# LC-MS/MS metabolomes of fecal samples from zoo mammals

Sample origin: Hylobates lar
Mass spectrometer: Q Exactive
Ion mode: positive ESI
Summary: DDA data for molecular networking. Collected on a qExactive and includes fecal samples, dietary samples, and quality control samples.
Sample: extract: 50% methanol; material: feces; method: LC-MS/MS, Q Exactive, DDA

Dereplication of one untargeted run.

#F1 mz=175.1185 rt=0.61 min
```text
175.1189 <999> C6H15N4O2+ (precursor)
60.0559 <516>
116.0706 <502> C5H10NO2+ from *CCCC(N)C(=O)O
70.0652 <412> C4H8N+
158.0924 <211> C6H12N3O2+
130.0974 <183> C5H12N3O+
157.1083 <54> C6H13N4O+
112.0869 <51> C5H10N3+
72.0808 <32> C4H10N+
```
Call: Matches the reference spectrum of Arginine. Formula C6H14N4O2, ion [M+H]+, structure C(CNC(=N)N)CC(N)C(=O)O. Belongs to Organic acids and derivatives / Carboxylic acids and derivatives.

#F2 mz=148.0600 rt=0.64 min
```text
84.0443 <999> C4H6NO+
130.0498 <421> C5H8NO3+
102.0548 <396> C4H8NO2+
148.0603 <119> C5H10NO4+ (precursor)
```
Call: [M+H]+, C5H9NO4, NC(CCC(=O)O)C(=O)O, glutamic acid [level 2]. Compound class: Carboxylic acids and derivatives.

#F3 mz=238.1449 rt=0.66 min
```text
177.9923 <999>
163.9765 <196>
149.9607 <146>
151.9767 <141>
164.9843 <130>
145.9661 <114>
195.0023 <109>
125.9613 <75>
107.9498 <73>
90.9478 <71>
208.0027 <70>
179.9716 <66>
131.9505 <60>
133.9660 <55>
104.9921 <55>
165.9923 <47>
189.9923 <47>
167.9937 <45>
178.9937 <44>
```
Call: Unknown.

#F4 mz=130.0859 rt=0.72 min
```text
84.0808 <999> C5H10N+
130.0862 <552> C6H12NO2+ (precursor)
84.0444 <85> C4H6NO+
```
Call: The ion is C6H12NO2+. Likely class: Carboxylic acids and derivatives. (p = 1.00)

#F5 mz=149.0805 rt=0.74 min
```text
57.0338 <999> C3H5O+
75.0441 <702> C3H7O2+
112.0280 <403>
87.0441 <310> C4H7O2+
131.0701 <194> C6H11O3+
149.0811 <184> C6H13O4+ (precursor)
84.0444 <153>
120.0113 <113>
121.0338 <103>
74.0058 <95>
59.0494 <87> C3H7O+
101.0595 <70> C5H9O2+
83.0490 <56> C5H7O+
88.0755 <54>
102.0550 <53>
119.0703 <52> C5H11O3+
130.0498 <48>
103.0230 <43>
130.0865 <42>
```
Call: The ion is C6H13O4+. (p = 1.00)

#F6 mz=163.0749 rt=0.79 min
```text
105.0334 <999> C7H5O+
163.0751 <519> C10H11O2+ (precursor)
89.0597 <130>
71.0492 <127> C4H7O+
57.0338 <115> C3H5O+
75.0440 <82> C3H7O2+
149.0120 <74>
131.0015 <73>
121.0648 <58> C8H9O+
87.0441 <43> C4H7O2+
131.0703 <42>
```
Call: The ion is C10H11O2+. (p = 0.98).
Structure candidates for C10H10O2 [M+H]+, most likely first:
- Benzoylacetone, CC(=O)CC(=O)c1ccccc1, p=35%
- Allyl benzoate, C=CCOC(=O)c1ccccc1, p=15%
- other, p=50%

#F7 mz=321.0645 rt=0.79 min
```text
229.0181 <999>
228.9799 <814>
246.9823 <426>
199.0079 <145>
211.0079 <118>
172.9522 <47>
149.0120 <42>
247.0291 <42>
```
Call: No confident match or formula.

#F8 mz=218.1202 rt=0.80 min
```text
218.1206 <999> C10H20NO2S+ (precursor)
81.0005 <897> CH5O2S+
138.1277 <531> C9H16N+
172.0793 <241> C8H14NOS+
93.0698 <222> C7H9+
128.0706 <135> C6H10NO2+
121.1012 <130> C9H13+
149.0122 <99>
82.0652 <92> C5H8N+
73.0107 <91> C3H5S+
177.0068 <75>
96.0807 <58> C6H10N+
81.0698 <56> C6H9+
79.0542 <51> C6H7+
172.0609 <45>
95.0856 <44> C7H11+
102.0551 <44> C4H8NO2+
111.0438 <36> C6H7O2+
```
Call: Likely formula C10H19NO2S ([M+H]+, ion C10H20NO2S+). Likely class: Sulfonyls. (p = 0.91).
Structure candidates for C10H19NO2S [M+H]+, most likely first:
- 9-methylsulfonylnonanenitrile, CS(=O)(=O)CCCCCCCCC#N, p=46%
- other, p=54%

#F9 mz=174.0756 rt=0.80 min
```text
156.0653 <999> C7H10NO3+
174.0760 <420> C7H12NO4+ (precursor)
128.0705 <358> C6H10NO2+
84.0444 <220> C4H6NO+
133.0345 <186>
99.0440 <164> C5H7O2+
156.0508 <149>
114.0550 <118> C5H8NO2+
71.0492 <86> C4H7O+
132.0656 <83> C5H10NO3+
87.0440 <69> C4H7O2+
104.0704 <68> C4H10NO2+
151.0451 <61>
86.0600 <58> C4H8NO+
57.0338 <55> C3H5O+
82.0652 <51> C5H8N+
71.0604 <51>
98.9842 <50>
146.9740 <45>
110.0599 <41> C6H8NO+
131.0813 <41>
```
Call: The ion is C7H12NO4+. (p = 1.00)

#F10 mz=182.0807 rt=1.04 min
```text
136.0756 <999> C8H10NO+
165.0546 <548> C9H9O3+
123.0439 <301> C7H7O2+
154.0498 <200>
147.0439 <193> C9H7O2+
119.0491 <138> C8H7O+
140.0412 <84>
182.0806 <60> C9H12NO3+ (precursor)
57.0338 <45>
89.0596 <42>
```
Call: [M+H]+ of Tyrosine (C9H11NO3); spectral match. NC(Cc1ccc(O)cc1)C(=O)O. (Organic acids and derivatives / Carboxylic acids and derivatives)

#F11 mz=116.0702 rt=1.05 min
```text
116.0705 <999> C5H10NO2+ (precursor)
74.0600 <325> C3H8NO+
60.0446 <294> C2H6NO+
57.0338 <249> C3H5O+
58.0654 <185> C3H8N+
87.0916 <120>
56.0498 <107> C3H6N+
75.0441 <71> C3H7O2+
56.9650 <53>
70.0651 <44> C4H8N+
72.0443 <35> C3H6NO+
98.0599 <32> C5H8NO+
68.0495 <28> C4H6N+
98.9843 <21>
84.0149 <17>
76.0262 <16>
93.0204 <14>
69.0700 <13>
```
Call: The ion is C5H10NO2+. (p = 1.00)

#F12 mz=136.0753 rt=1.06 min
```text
91.0542 <999> C7H7+
136.0756 <838> C8H10NO+ (precursor)
119.0491 <434> C8H7O+
72.9371 <233>
90.9476 <101>
107.0854 <99>
112.0280 <90>
116.9631 <81>
123.0234 <65>
109.0648 <58> C7H9O+
118.0649 <57> C8H8N+
113.9636 <52>
57.0338 <51> C3H5O+
84.0150 <50>
93.0699 <47> C7H9+
79.0542 <42> C6H7+
```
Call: The ion is C8H10NO+. Possibly formed in the source. (p = 1.00)

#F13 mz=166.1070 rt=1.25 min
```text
149.0808 <999> C6H13O4+
75.0440 <329> C3H7O2+
131.0703 <271> C6H11O3+
57.0338 <264> C3H5O+
123.0440 <185>
149.0123 <146>
87.0440 <113> C4H7O2+
93.0201 <107>
84.0149 <100>
146.9734 <74>
131.0018 <71>
93.0547 <69> C3H9O3+
126.0255 <66>
140.0231 <58>
121.0648 <51>
101.0597 <48> C5H9O2+
124.0476 <46>
120.0806 <46>
147.9765 <44>
119.0491 <41>
```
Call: Likely formula C6H12O4 ([M+NH4]+, ion C6H16NO4+). (p = 0.96).
Structure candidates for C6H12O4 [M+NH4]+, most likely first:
- Glycerol 1-propanoate, CCC(=O)OCC(O)CO, p=12%
- 3-(oxiran-2-ylmethoxy)propane-1,2-diol, OCC(O)COCC1CO1, p=11%
- 2-(2-hydroxyethyl)-1,3-dioxan-5-ol, OCCC1OCC(O)CO1, p=7%
- [5-(hydroxymethyl)-1,4-dioxan-2-yl]methanol, OCC1COC(CO)CO1, p=5%
- other, p=65%

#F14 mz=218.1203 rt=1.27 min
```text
218.1205 <999> C10H20NO2S+ (precursor)
81.0005 <856> CH5O2S+
138.1276 <521> C9H16N+
93.0699 <232> C7H9+
149.0120 <223>
177.0069 <165>
172.0789 <144> C8H14NOS+
121.1013 <121> C9H13+
131.0011 <83>
82.0649 <80> C5H8N+
128.0704 <74> C6H10NO2+
73.0107 <72> C3H5S+
79.0543 <59> C6H7+
96.0805 <59> C6H10N+
95.0854 <55> C7H11+
81.0698 <50> C6H9+
159.0286 <46>
167.0225 <44>
173.0103 <42>
195.0175 <37>
172.0960 <35>
```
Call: Likely formula C10H19NO2S ([M+H]+, ion C10H20NO2S+). Likely class: Sulfonyls. (p = 0.92).
Structure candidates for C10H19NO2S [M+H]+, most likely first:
- 9-methylsulfonylnonanenitrile, CS(=O)(=O)CCCCCCCCC#N, p=46%
- other, p=54%

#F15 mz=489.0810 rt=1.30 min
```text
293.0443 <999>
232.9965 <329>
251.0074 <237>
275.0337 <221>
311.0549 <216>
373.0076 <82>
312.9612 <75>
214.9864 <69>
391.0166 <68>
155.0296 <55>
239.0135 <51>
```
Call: No confident match or formula.

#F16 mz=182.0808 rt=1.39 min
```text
136.0756 <999> C8H10NO+
165.0546 <570> C9H9O3+
123.0440 <296> C7H7O2+
147.0439 <195> C9H7O2+
140.0411 <171>
119.0491 <141> C8H7O+
112.0280 <121>
182.0809 <72> C9H12NO3+ (precursor)
57.0338 <50>
149.0466 <49>
113.9636 <44>
89.0596 <43>
164.9845 <41>
```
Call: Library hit: Tyrosine; C9H11NO3; [M+H]+; Oc1ccc(CC(N)C(=O)O)cc1. Isomers are not excluded. (Organic acids and derivatives / Carboxylic acids and derivatives)

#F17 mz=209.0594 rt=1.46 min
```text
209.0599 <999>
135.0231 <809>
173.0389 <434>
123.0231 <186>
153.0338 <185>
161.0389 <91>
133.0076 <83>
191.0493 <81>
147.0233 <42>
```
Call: Formula only (level 4): ion C14H9O2+; adduct uncertain.

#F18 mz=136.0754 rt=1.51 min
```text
91.0542 <999> C7H7+
136.0756 <877> C8H10NO+ (precursor)
119.0492 <560> C8H7O+
112.0281 <164>
113.9637 <98>
107.0853 <74>
123.0229 <61>
109.0644 <61> C7H9O+
72.9371 <57>
103.0227 <55>
84.0150 <53>
107.0492 <49> C7H7O+
118.0651 <47> C8H8N+
57.0338 <45> C3H5O+
93.0698 <44> C7H9+
```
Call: The ion is C8H10NO+. Possibly formed in the source. (p = 1.00)

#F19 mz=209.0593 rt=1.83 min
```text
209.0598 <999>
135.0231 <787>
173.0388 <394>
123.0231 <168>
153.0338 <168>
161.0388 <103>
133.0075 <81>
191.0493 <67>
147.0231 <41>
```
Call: Precursor ion composition C14H9O2+; no structure assigned.

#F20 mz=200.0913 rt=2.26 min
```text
182.0812 <999> C9H12NO3+
200.0912 <630> C9H14NO4+ (precursor)
128.9508 <472>
140.0706 <452> C7H10NO2+
146.9613 <273>
74.0964 <259>
128.1070 <228> C7H14NO+
154.0863 <213> C8H12NO2+
131.0013 <195>
158.9619 <175>
176.9740 <164>
149.0122 <155>
136.0758 <147> C8H10NO+
135.9451 <142>
122.0602 <139> C7H8NO+
112.9911 <115>
158.0029 <108>
125.0027 <106>
106.9921 <92>
100.0756 <88> C5H10NO+
88.9683 <79>
158.9963 <78>
```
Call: The ion is C9H14NO4+. (p = 0.96)

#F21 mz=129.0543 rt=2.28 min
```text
57.0338 <999> C3H5O+
129.0546 <725> C6H9O3+ (precursor)
73.0284 <353> C3H5O2+
55.0182 <124> C3H3O+
84.0150 <82>
93.0202 <78>
83.0491 <72> C5H7O+
95.0166 <70>
111.0439 <56> C6H7O2+
112.0995 <53>
86.0114 <43>
```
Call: The ion is C6H9O3+. (p = 0.99)

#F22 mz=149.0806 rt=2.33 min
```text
57.0338 <999> C3H5O+
75.0441 <732> C3H7O2+
87.0440 <372> C4H7O2+
131.0703 <264> C6H11O3+
149.0811 <237> C6H13O4+ (precursor)
59.0494 <128> C3H7O+
101.0597 <117> C5H9O2+
83.0490 <66> C5H7O+
97.0076 <65>
131.0016 <42>
130.0083 <41>
```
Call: The ion is C6H13O4+. (p = 1.00)

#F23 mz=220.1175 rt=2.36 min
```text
90.0549 <999> C3H8NO2+
202.1071 <343> C9H16NO4+
184.0967 <262> C9H14NO3+
220.1177 <261> C9H18NO5+ (precursor)
116.0342 <170> C4H6NO3+ from *C(=O)NCCC(=O)O
103.0753 <85> C5H11O2+ from *C(O)C(C)(C)CO
124.0757 <82> C7H10NO+
72.0444 <63> C3H6NO+
142.0861 <61> C7H12NO2+
85.0647 <53> C5H9O+
98.0236 <50> C4H4NO2+
60.0446 <42>
132.1018 <41>
```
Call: Neutral formula C9H17NO5 ([M+H]+); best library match pantothenic acid, SMILES CC(C)(CO)C(O)C(=O)NCCC(=O)O. Regioisomers cannot be ruled out by MS2. Belongs to Organooxygen compounds.

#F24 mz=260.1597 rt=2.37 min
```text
242.1497 <999> C11H20N3O3+
197.1283 <736> C10H17N2O2+
132.1019 <574> C6H14NO2+
214.1073 <532> C10H16NO4+
149.0125 <532>
86.0964 <444> C5H12N+
83.0604 <270> C4H7N2+
243.1345 <266> C11H19N2O4+
223.0491 <265>
130.0498 <261> C5H8NO3+
84.0444 <261> C4H6NO+
184.9885 <187>
131.0016 <168>
196.1442 <155> C10H18N3O+
85.0648 <150> C5H9O+
166.9781 <147>
167.0226 <132>
214.1434 <123>
129.0546 <112> C6H9O3+
101.0711 <97> C4H9N2O+
143.1175 <92> C7H15N2O+
186.9857 <52>
```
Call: Likely formula C11H21N3O4 ([M+H]+, ion C11H22N3O4+). Likely class: Carboxylic acids and derivatives. (p = 0.97)

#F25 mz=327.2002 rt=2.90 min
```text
89.0596 <999> C4H9O2+ from *CCOCCO
133.0859 <433> C6H13O3+ from *CCOCCOCCO
181.0497 <84>
177.1126 <49> C8H17O4+ from *CCOCCOCCOCCO
```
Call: C14H30O8, seen as [M+H]+; assigned to heptaethylene glycol, OCCOCCOCCOCCOCCOCCOCCO. Likely class: Organooxygen compounds. (p = 0.96).
Structure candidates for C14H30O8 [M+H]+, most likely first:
- heptaethylene glycol, OCCOCCOCCOCCOCCOCCOCCO, p=96%
- other, p=4%
